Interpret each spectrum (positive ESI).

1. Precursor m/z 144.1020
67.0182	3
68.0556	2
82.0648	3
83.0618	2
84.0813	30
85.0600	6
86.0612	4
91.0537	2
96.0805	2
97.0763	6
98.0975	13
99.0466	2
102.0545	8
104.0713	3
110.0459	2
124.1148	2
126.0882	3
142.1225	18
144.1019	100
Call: The ion is C7H14NO2+. It comes off at 16 s.
Annotated peaks: 67.0182 C4H3O+ (loss of C3H11NO); 82.0648 C5H8N+ (loss of C2H6O2); 84.0813 C5H10N+ (loss of C2H4O2); 86.0612 C4H8NO+ (loss of C3H6O); 91.0537 C7H7+ (loss of 2 H2O + NH3); 96.0805 C6H10N+ (loss of CH4O2); 98.0975 C6H12N+ (loss of CH2O2); 102.0545 C4H8NO2+ (loss of C3H6); 104.0713 C4H10NO2+ (loss of C3H4); 144.1019 C7H14NO2+ precursor

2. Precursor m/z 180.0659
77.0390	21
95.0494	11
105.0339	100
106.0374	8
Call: The ion is C9H10NO3+. It comes off at 102 s.
Annotated peaks: 77.0390 C6H5+; 95.0494 C6H7O+ (loss of C3H3NO2); 105.0339 C7H5O+ (loss of C2H5NO2)

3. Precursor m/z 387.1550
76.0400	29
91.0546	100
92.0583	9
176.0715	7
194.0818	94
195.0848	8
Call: The ion is C20H23N2O6+. It comes off at 144 s.
Annotated peaks: 76.0400 C2H6NO2+; 91.0546 C7H7+; 176.0715 C10H10NO2+; 194.0818 C10H12NO3+

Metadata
Source: Ceratotherium simum simum
MS platform: maXis
Study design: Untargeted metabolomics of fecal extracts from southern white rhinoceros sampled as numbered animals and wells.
Extract: methanol
Method: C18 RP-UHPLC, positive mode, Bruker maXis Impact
Material: feces
Project: SD Zoo - TheWilds - Maxis
